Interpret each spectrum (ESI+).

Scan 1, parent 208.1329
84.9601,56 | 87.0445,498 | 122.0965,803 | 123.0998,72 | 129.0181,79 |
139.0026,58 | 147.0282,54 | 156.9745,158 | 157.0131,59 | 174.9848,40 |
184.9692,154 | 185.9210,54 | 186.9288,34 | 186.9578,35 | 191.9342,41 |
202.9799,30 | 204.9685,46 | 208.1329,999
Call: Composition C12H18NO2+; not identified further. (p = 0.98). tR 0.8 min.
Annotated peaks: 87.0445 C4H7O2+ | 122.0965 C8H12N+ loss of C4H6O2 | 208.1329 C12H18NO2+ precursor
Structure candidates for C12H18NO2 [M]+, most likely first: 4-(2,4,6-trimethylpyridin-1-ium-1-yl)butanoic acid, Cc1cc(C)[n+](CCCC(=O)O)c(C)c1 (0.44) | not listed (0.56)

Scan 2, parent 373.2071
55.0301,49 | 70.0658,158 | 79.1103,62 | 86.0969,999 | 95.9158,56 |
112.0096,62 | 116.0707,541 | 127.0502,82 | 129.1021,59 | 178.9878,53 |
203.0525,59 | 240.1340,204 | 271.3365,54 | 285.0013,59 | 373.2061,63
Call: C16H29N4O6+; most likely C16H28N4O6 as [M+H]+. No structure assigned. (p = 0.97). tR 2.0 min.
Annotated peaks: 55.0301 C2H3N2+ | 70.0658 C4H8N+ | 86.0969 C5H12N+ | 116.0707 C5H10NO2+ | 127.0502 C5H7N2O2+ | 129.1021 C6H13N2O+ | 240.1340 C11H18N3O3+ | 373.2061 C16H29N4O6+ precursor

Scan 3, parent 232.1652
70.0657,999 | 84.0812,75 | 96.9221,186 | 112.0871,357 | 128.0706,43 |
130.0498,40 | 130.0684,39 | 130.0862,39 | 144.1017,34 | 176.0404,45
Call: Composition C10H22N3O3+; not identified further. Another ion of the same compound would help confirm this. (p = 0.95). tR 0.2 min.
Annotated peaks: 70.0657 C4H8N+ | 84.0812 C5H10N+ | 112.0871 C5H10N3+ | 128.0706 C6H10NO2+

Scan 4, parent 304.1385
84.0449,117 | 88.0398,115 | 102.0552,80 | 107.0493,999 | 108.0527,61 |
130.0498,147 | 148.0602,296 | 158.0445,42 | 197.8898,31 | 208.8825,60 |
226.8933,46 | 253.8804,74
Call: Composition C13H22NO7+; not identified further. (p = 0.92). tR 1.4 min.
Annotated peaks: 107.0493 C7H7O+ | 158.0445 C6H8NO4+

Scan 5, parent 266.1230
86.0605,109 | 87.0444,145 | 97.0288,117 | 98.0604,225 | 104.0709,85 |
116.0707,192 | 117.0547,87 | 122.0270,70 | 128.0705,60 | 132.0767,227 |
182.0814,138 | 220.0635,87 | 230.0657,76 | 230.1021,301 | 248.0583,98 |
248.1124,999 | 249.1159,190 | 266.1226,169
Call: C10H20NO7+; most likely C10H19NO7 as [M+H]+. No structure assigned. (p = 0.96). tR 0.3 min.
Annotated peaks: 86.0605 C4H8NO+ | 87.0444 C4H7O2+ | 97.0288 C5H5O2+ | 98.0604 C5H8NO+ | 104.0709 C4H10NO2+ | 116.0707 C5H10NO2+ | 117.0547 C5H9O3+ | 128.0705 C6H10NO2+ | 182.0814 C9H12NO3+ loss of CH8O4 | 230.1021 C10H16NO5+ loss of 2 H2O | 248.1124 C10H18NO6+ loss of H2O | 266.1226 C10H20NO7+ precursor
Structure candidates for C10H19NO7 [M+H]+, most likely first: 1-[(3-carboxypropyl)amino]-1-deoxy-fructofuranose, O=C(O)CCCNCC1(O)OC(CO)C(O)C1O (0.13) | O=CC(NCCCC(=O)O)C(O)C(O)C(O)CO (in silico) (0.05) | O=C(O)CCCNCC(=O)C(O)C(O)C(O)CO (0.04) | not listed (0.78)

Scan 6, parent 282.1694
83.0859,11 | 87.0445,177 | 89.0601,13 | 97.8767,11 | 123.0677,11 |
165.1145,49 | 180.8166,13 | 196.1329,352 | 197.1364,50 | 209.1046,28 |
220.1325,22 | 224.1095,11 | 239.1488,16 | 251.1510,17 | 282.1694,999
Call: Composition C15H24NO4+; not identified further. (p = 0.99). tR 0.9 min.
Annotated peaks: 87.0445 C4H7O2+ | 165.1145 C10H15NO+• | 196.1329 C11H18NO2+ loss of C4H6O2 | 282.1694 C15H24NO4+ precursor

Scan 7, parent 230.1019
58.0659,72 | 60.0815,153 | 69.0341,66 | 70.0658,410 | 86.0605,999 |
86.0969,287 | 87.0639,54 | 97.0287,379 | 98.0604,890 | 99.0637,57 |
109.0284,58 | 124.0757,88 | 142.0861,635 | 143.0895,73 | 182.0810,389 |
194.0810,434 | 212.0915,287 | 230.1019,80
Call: Tentative composition C10H16NO5+. (p = 0.74). tR 0.4 min.
Annotated peaks: 58.0659 C3H8N+ | 60.0815 C3H10N+ | 69.0341 C4H5O+ | 70.0658 C4H8N+ | 86.0605 C4H8NO+ | 86.0969 C5H12N+ | 97.0287 C5H5O2+ | 98.0604 C5H8NO+ | 109.0284 C6H5O2+ | 124.0757 C7H10NO+ | 142.0861 C7H12NO2+ loss of C3H4O3 | 182.0810 C9H12NO3+ loss of CH4O2 | 194.0810 C10H12NO3+ loss of 2 H2O | 212.0915 C10H14NO4+ loss of H2O | 230.1019 C10H16NO5+ precursor

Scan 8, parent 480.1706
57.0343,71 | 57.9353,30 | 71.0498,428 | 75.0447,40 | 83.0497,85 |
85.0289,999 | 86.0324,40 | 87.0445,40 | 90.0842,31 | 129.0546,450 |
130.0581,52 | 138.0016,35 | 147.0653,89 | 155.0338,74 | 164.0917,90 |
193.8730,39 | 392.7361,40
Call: C19H30NO13+; most likely C19H26O13 as [M+NH4]+. No structure assigned. (p = 0.99). tR 1.1 min.
Annotated peaks: 57.0343 C3H5O+ | 71.0498 C4H7O+ | 83.0497 C5H7O+ | 85.0289 C4H5O2+ | 87.0445 C4H7O2+ | 129.0546 C6H9O3+ | 147.0653 C6H11O4+ | 155.0338 C7H7O4+ | 164.0917 C6H14NO4+

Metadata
Organism: Homo sapiens
MS platform: Q Exactive
Study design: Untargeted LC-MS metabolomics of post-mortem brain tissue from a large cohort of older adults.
Sample metadata: material: brain tissue
Dataset: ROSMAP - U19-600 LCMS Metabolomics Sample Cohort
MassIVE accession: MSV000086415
